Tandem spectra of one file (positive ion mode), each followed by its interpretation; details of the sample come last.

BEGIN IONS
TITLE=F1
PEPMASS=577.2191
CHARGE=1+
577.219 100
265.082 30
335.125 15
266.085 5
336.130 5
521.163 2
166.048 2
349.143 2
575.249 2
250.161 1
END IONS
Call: C34H34NaO7+; most likely C34H34O7 as [M+Na]+. No structure assigned. Confidence 0.96. tR 9.5 min.
Chance of each structure for C34H34O7 [M+Na]+: C=CC(C)(C)c1c2c3c(c4ccc(=O)oc14)OC(C)(C=Cc1c(OC)ccc4ccc(=O)oc14)CC3CC(C)(C)O2 0.12 | C=CC(C)(C)c1c2c3c(c4ccc(=O)oc14)OC(C)(C=Cc1cc4ccc(=O)oc4cc1OC)CC3CC(C)(C)O2 (in silico) 0.07 | none of these 0.81
Fragment ions: 265.082 C15H14NaO3+ | 349.143 C22H21O4+ | 577.219 C34H34NaO7+ (precursor)

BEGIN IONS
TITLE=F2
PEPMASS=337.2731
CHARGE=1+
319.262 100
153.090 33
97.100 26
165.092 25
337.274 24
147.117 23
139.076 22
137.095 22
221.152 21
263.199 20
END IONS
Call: Composition C21H37O3+; not identified further. Confidence 0.99. tR 10.2 min.
Chance of each structure for C21H36O3 [M+H]+: Pregnanetriol, CC(O)C1(O)CCC2C3CCC4CC(O)CCC4(C)C3CCC21C 0.25 | Linderanolide, C=C1OC(=O)C(=CCCCCCCCCCCCCCCC)C1O 0.10 | 3-hexadec-15-enylidene-4-hydroxy-5-methyloxolan-2-one, C=CCCCCCCCCCCCCCC=C1C(=O)OC(C)C1O 0.04 | none of these 0.61
Fragment ions: 137.095 C9H13O+ | 153.090 C9H13O2+ (C12H24O lost) | 221.152 C14H21O2+ (C7H16O lost) | 263.199 C17H27O2+ (C4H10O lost) | 319.262 C21H35O2+ (H2O lost) | 337.274 C21H37O3+ (precursor)

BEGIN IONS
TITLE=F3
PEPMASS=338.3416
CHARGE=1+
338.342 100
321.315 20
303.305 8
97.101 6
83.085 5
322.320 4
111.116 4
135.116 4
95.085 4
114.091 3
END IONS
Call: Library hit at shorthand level: FA 22:1 amide | C22H43NO | [M+H]+. Double-bond position and branching are not determined. tR 11.3 min.
Fragment ions: 83.085 C6H11+ | 95.085 C7H11+ | 97.101 C7H13+ | 111.116 C8H15+ | 114.091 C6H12NO+ | 135.116 C10H15+ | 321.315 C22H41O+ (NH3 lost) | 338.342 C22H44NO+ (precursor)

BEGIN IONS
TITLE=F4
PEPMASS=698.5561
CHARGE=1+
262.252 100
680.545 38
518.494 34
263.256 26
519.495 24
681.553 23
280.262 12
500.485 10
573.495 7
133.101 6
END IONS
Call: C40H76NO8+; most likely C40H75NO8 as [M+H]+. No structure assigned. Confidence 0.96. tR 11.8 min.
Fragment ions: 133.101 C10H13+ | 262.252 C18H32N+ | 280.262 C18H34NO+ | 680.545 C40H74NO7+ (H2O lost) | 681.553 C40H75NO7+•

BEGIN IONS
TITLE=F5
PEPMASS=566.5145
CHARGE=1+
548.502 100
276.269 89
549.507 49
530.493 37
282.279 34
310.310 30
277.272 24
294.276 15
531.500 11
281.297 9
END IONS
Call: C35H68NO4+; most likely C35H67NO4 as [M+H]+. No structure assigned. Confidence 1.00. tR 12.7 min.
Fragment ions: 282.279 C18H36NO+ | 294.276 C19H36NO+ | 310.310 C20H40NO+ | 531.500 C35H65NO2+• | 548.502 C35H66NO3+ (H2O lost)

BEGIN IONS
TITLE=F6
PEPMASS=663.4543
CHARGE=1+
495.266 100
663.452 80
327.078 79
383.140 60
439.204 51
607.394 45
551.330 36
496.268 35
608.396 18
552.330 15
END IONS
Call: C42H63O4P, seen as [M+H]+. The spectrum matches Tris(2,4-di-tert-butylphenyl)phosphate, CC(C)(C)c1ccc(OP(=O)(Oc2ccc(C(C)(C)C)cc2C(C)(C)C)Oc2ccc(C(C)(C)C)cc2C(C)(C)C)c(C(C)(C)C)c1 (MSI level 2). tR 14.1 min.
Fragment ions: 383.140 C22H24O4P+ | 663.452 C42H64O4P+ (precursor)

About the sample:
Organism or sample type: Citrus sinensis
MS platform: maXis 4G
Preparation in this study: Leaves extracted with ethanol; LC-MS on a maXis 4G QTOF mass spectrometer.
Method: maXis 4G LC-MS
Extract: ethanol
Material: leaf
Title: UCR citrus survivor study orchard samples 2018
